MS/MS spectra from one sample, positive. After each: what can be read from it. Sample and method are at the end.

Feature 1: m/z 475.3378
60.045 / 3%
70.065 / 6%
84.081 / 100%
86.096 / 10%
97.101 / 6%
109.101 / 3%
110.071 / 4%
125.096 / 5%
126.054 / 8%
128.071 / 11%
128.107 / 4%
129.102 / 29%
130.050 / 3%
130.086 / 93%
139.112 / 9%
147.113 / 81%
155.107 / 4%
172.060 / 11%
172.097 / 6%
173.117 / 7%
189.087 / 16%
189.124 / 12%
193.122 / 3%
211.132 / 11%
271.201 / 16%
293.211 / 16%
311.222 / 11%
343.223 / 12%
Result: Best ion formula, uncertain: C24H47N2O7+. This ion alone may not settle the call. Retention time: 223 s.
Peak assignments: 343.223 C17H31N2O5+ (C7H16O2 lost) | 311.222 C18H31O4+ (C6H16N2O3 lost) | 271.201 C14H27N2O3+ | 211.132 C12H19O3+ | 189.124 C8H17N2O3+ | 189.087 C7H13N2O4+ | 173.117 C9H17O3+ | 172.097 C8H14NO3+ | 172.060 C7H10NO4+ | 147.113 C6H15N2O2+ | 139.112 C9H15O+ | 130.086 C6H12NO2+ | 129.102 C6H13N2O+ | 128.107 C7H14NO+ | 128.071 C6H10NO2+ | 126.054 C6H8NO2+ | 125.096 C8H13O+ | 97.101 C7H13+ | 86.096 C5H12N+ | 84.081 C5H10N+ | 70.065 C4H8N+

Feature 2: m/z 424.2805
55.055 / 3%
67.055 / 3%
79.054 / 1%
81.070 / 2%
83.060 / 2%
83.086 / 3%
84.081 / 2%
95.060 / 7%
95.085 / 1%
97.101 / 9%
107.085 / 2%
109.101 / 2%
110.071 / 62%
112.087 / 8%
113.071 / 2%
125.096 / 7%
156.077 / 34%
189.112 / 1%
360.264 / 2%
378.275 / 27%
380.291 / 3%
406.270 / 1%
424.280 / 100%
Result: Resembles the [M+H-H2O]+ spectrum of 3-hydroxylauroyl histidine (CCCCCCCCCC(O)CC(=O)NC(Cc1c[nH]cn1)C(=O)O, m/z 336.2282); the precursor differs by +C4H8O2. That gives C22H38N3O5+. The scaffold is a hypothesis. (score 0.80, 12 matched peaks). Retention time: 216 s.
Peak assignments: 424.280 precursor | 406.270 C22H36N3O4+ (H2O lost) | 380.291 C21H38N3O3+ (CO2 lost) | 378.275 C21H36N3O3+ (CH2O2 lost) | 156.077 C6H10N3O2+ | 112.087 C5H10N3+ | 110.071 C5H8N3+ | 107.085 C8H11+ | 97.101 C7H13+ | 95.060 C5H7N2+ | 83.086 C6H11+ | 83.060 C4H7N2+ | 81.070 C6H9+ | 55.055 C4H7+

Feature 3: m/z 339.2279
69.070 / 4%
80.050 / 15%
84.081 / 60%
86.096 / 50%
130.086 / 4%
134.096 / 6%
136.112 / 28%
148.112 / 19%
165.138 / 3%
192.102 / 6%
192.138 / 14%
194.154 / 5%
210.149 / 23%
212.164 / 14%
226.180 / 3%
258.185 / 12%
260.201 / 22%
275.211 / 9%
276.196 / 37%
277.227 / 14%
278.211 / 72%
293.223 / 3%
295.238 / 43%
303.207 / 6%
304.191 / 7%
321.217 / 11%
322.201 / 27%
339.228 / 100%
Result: Likely formula C18H30N2O4 ([M+H]+, ion C18H31N2O4+). Likely class: Carboxylic acids and derivatives. Retention time: 213 s.
Peak assignments: 339.228 precursor | 322.201 C18H28NO4+ (NH3 lost) | 321.217 C18H29N2O3+ (H2O lost) | 304.191 C18H26NO3+ (H2O + NH3 lost) | 303.207 C18H27N2O2+ (2 H2O lost) | 295.238 C17H31N2O2+ (CO2 lost) | 293.223 C17H29N2O2+ (CH2O2 lost) | 278.211 C17H28NO2+ (CH3NO2 lost) | 277.227 C17H29N2O+ (CH2O3 lost) | 276.196 C17H26NO2+ (CH5NO2 lost) | 275.211 C17H27N2O+ (CH2O2 + H2O lost) | 260.201 C17H26NO+ (CH5NO3 lost) | 258.185 C17H24NO+ (CH7NO3 lost) | 226.180 C13H24NO2+ (C5H7NO2 lost) | 212.164 C12H22NO2+ (C6H9NO2 lost) | 210.149 C12H20NO2+ (C6H11NO2 lost) | 194.154 C12H20NO+ (C6H11NO3 lost) | 192.138 C12H18NO+ (C6H13NO3 lost) | 192.102 C11H14NO2+ (C7H17NO2 lost) | 165.138 C10H17N2+ (C8H14O4 lost) | 148.112 C10H14N+ (C8H17NO4 lost) | 136.112 C9H14N+ | 134.096 C9H12N+ | 130.086 C6H12NO2+ | 86.096 C5H12N+ | 84.081 C5H10N+ | 80.050 C5H6N+ | 69.070 C5H9+

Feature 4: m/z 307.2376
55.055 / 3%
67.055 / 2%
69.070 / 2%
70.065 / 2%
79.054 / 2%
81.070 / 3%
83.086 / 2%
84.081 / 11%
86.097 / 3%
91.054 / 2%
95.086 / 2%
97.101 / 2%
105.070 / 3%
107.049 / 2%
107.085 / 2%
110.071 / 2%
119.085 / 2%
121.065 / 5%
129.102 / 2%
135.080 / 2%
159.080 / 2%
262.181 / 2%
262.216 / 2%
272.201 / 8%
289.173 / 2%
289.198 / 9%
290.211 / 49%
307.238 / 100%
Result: Composition C18H31N2O2+; not identified further. Retention time: 217 s.
Peak assignments: 307.238 precursor | 290.211 C18H28NO2+ (NH3 lost) | 272.201 C18H26NO+ (H2O + NH3 lost) | 262.216 C17H28NO+ (CH3NO lost) | 129.102 C6H13N2O+ (C12H18O lost) | 121.065 C8H9O+ (C10H22N2O lost) | 119.085 C9H11+ (C9H20N2O2 lost) | 107.085 C8H11+ | 105.070 C8H9+ | 97.101 C7H13+ | 86.097 C5H12N+ | 84.081 C5H10N+ | 81.070 C6H9+ | 70.065 C4H8N+ | 67.055 C5H7+ | 55.055 C4H7+

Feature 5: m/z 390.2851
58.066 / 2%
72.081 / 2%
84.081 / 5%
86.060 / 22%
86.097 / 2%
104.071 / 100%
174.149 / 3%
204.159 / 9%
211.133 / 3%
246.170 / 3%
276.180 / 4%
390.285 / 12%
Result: Best ion formula, uncertain: C20H40NO6+. This ion alone may not settle the call. Retention time: 221 s.
Peak assignments: 390.285 precursor | 204.159 C10H22NO3+ (C10H18O3 lost) | 104.071 C4H10NO2+ | 86.060 C4H8NO+ | 84.081 C5H10N+

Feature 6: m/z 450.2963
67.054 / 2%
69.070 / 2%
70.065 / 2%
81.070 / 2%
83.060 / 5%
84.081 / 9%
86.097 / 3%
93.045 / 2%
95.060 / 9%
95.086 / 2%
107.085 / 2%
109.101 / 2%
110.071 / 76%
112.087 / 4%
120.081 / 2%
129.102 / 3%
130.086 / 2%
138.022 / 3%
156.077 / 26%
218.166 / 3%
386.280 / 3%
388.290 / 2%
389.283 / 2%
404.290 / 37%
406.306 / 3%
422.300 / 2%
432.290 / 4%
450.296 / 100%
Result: Likely formula C24H39N3O5 ([M+H]+, ion C24H40N3O5+). Likely class: Carboxylic acids and derivatives. Retention time: 223 s.
Peak assignments: 450.296 precursor | 404.290 C23H38N3O3+ (CH2O2 lost) | 386.280 C23H36N3O2+ (CH2O2 + H2O lost) | 156.077 C6H10N3O2+ | 112.087 C5H10N3+ | 110.071 C5H8N3+ | 95.060 C5H7N2+ | 86.097 C5H12N+ | 84.081 C5H10N+ | 83.060 C4H7N2+

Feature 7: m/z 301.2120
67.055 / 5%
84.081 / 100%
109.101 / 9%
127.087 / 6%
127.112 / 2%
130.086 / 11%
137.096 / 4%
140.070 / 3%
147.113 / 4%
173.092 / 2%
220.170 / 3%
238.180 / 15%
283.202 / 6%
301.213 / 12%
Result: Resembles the [M+H]+ spectrum of Lys-C8:0 (CCCCCCCC(=O)NC(CCCCN)C(=O)O, m/z 273.2173); the precursor differs by +CO. Likely C15H28N2O4, observed as [M+H]+. The link is tentative. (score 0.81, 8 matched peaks). Retention time: 218 s.
Peak assignments: 301.213 precursor | 238.180 C14H24NO2+ (CH5NO2 lost) | 147.113 C6H15N2O2+ (C9H14O2 lost) | 140.070 C7H10NO2+ (C8H19NO2 lost) | 137.096 C9H13O+ (C6H16N2O3 lost) | 130.086 C6H12NO2+ (C9H17NO2 lost) | 127.112 C8H15O+ (C7H14N2O3 lost) | 109.101 C8H13+ (C7H16N2O4 lost) | 84.081 C5H10N+

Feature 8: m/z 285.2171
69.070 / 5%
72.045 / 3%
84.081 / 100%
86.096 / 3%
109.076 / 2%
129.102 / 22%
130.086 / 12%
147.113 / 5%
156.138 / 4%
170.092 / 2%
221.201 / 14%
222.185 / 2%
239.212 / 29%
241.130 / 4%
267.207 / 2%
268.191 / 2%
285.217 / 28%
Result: Level 3: related to the [M+H]+ ion of Lys-C9:0, CCCCCCCCC(=O)NC(CCCCN)C(=O)O, with -H2 (-2.0157 Da). Ion C15H29N2O3+, neutral C15H28N2O3. The scaffold is a hypothesis. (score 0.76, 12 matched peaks). Retention time: 211 s.
Peak assignments: 285.217 precursor | 268.191 C15H26NO3+ (NH3 lost) | 267.207 C15H27N2O2+ (H2O lost) | 239.212 C14H27N2O+ (CH2O2 lost) | 222.185 C14H24NO+ (CH5NO2 lost) | 156.138 C9H18NO+ (C6H11NO2 lost) | 147.113 C6H15N2O2+ (C9H14O lost) | 130.086 C6H12NO2+ (C9H17NO lost) | 129.102 C6H13N2O+ (C9H16O2 lost) | 109.076 C6H9N2+ (C9H20O3 lost) | 84.081 C5H10N+ | 69.070 C5H9+

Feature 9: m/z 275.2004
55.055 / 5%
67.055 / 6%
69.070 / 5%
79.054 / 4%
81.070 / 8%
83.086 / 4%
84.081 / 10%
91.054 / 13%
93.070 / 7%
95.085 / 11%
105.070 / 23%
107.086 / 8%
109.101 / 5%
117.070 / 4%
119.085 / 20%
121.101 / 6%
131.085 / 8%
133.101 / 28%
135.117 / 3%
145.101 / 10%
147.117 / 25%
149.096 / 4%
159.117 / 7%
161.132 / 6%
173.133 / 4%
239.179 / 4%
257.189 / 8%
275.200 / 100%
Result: Lipid FA 18:4;O (C18H28O3, [M+H-H2O]+), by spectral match. Only the carbons, unsaturation and extra oxygens of the chain are known. Belongs to fatty acid. Retention time: 221 s.
Peak assignments: 275.200 precursor | 257.189 C18H25O+ (H2O lost) | 173.133 C13H17+ (C5H10O2 lost) | 161.132 C12H17+ (C6H10O2 lost) | 159.117 C12H15+ (C6H12O2 lost) | 149.096 C10H13O+ (C8H14O lost) | 147.117 C11H15+ (C7H12O2 lost) | 145.101 C11H13+ (C7H14O2 lost) | 135.117 C10H15+ (C8H12O2 lost) | 131.085 C10H11+ (C8H16O2 lost) | 119.085 C9H11+ (C9H16O2 lost) | 117.070 C9H9+ (C9H18O2 lost) | 109.101 C8H13+ (C10H14O2 lost) | 107.086 C8H11+ (C10H16O2 lost) | 105.070 C8H9+ (C10H18O2 lost) | 95.085 C7H11+ (C11H16O2 lost) | 93.070 C7H9+ (C11H18O2 lost) | 91.054 C7H7+ (C11H20O2 lost) | 83.086 C6H11+ (C12H16O2 lost) | 81.070 C6H9+ (C12H18O2 lost) | 79.054 C6H7+ (C12H20O2 lost) | 69.070 C5H9+ | 67.055 C5H7+ | 55.055 C4H7+

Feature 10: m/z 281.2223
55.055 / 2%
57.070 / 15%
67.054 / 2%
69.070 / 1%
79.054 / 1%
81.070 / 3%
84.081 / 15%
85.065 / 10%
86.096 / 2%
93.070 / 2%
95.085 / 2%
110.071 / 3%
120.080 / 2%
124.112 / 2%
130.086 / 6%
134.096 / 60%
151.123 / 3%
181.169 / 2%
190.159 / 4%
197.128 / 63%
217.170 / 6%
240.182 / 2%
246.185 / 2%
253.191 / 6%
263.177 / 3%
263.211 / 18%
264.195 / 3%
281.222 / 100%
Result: Best ion formula, uncertain: C16H29N2O2+. Retention time: 222 s.
Peak assignments: 281.222 precursor | 264.195 C16H26NO2+ (NH3 lost) | 263.211 C16H27N2O+ (H2O lost) | 253.191 C14H25N2O2+ (C2H4 lost) | 217.170 C14H21N2+ (C2H8O2 lost) | 197.128 C10H17N2O2+ (C6H12 lost) | 190.159 C13H20N+ (C3H9NO2 lost) | 134.096 C9H12N+ (C7H17NO2 lost) | 130.086 C6H12NO2+ (C10H17N lost) | 85.065 C5H9O+ (C11H20N2O lost) | 84.081 C5H10N+ (C11H19NO2 lost) | 81.070 C6H9+ | 57.070 C4H9+

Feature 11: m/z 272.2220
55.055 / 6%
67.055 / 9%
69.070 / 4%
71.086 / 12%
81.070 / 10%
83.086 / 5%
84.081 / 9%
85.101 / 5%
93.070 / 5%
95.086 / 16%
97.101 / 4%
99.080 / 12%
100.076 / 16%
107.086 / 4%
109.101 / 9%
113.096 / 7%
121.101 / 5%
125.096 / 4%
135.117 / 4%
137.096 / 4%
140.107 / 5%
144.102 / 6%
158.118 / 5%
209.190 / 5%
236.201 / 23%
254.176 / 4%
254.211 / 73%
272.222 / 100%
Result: Composition C15H30NO3+; not identified further. Retention time: 223 s.
Peak assignments: 272.222 precursor | 254.211 C15H28NO2+ (H2O lost) | 236.201 C15H26NO+ (2 H2O lost) | 209.190 C14H25O+ (CH5NO2 lost) | 158.118 C8H16NO2+ (C7H14O lost) | 144.102 C7H14NO2+ (C8H16O lost) | 140.107 C8H14NO+ (C7H16O2 lost) | 137.096 C9H13O+ (C6H17NO2 lost) | 135.117 C10H15+ (C5H15NO3 lost) | 125.096 C8H13O+ (C7H17NO2 lost) | 113.096 C7H13O+ (C8H17NO2 lost) | 109.101 C8H13+ (C7H17NO3 lost) | 107.086 C8H11+ (C7H19NO3 lost) | 100.076 C5H10NO+ (C10H20O2 lost) | 99.080 C6H11O+ (C9H19NO2 lost) | 97.101 C7H13+ (C8H17NO3 lost) | 95.086 C7H11+ (C8H19NO3 lost) | 93.070 C7H9+ (C8H21NO3 lost) | 85.101 C6H13+ (C9H17NO3 lost) | 84.081 C5H10N+ (C10H20O3 lost) | 83.086 C6H11+ (C9H19NO3 lost) | 81.070 C6H9+ (C9H21NO3 lost) | 71.086 C5H11+ | 69.070 C5H9+ | 67.055 C5H7+ | 55.055 C4H7+

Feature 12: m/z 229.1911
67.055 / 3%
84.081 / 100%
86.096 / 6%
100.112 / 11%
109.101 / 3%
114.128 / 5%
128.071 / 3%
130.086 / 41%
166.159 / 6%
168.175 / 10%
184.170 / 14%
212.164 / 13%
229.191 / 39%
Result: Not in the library, but it fragments like N-Methyllysine (CNCCCCC(N)C(=O)O) offset by +68.0626 = +C5H8. Likely C12H24N2O2, observed as [M+H]+. The link is tentative. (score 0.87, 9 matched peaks). Retention time: 219 s.
Peak assignments: 229.191 precursor | 212.164 C12H22NO2+ (NH3 lost) | 184.170 C11H22NO+ (CH3NO lost) | 168.175 C11H22N+ (CH3NO2 lost) | 166.159 C11H20N+ (CH5NO2 lost) | 130.086 C6H12NO2+ (C6H13N lost) | 100.112 C6H14N+ (C6H11NO2 lost) | 84.081 C5H10N+ (C7H15NO2 lost) | 67.055 C5H7+ (C7H18N2O2 lost)

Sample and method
Source given for the study: environmental samples
MS platform: Q Exactive
This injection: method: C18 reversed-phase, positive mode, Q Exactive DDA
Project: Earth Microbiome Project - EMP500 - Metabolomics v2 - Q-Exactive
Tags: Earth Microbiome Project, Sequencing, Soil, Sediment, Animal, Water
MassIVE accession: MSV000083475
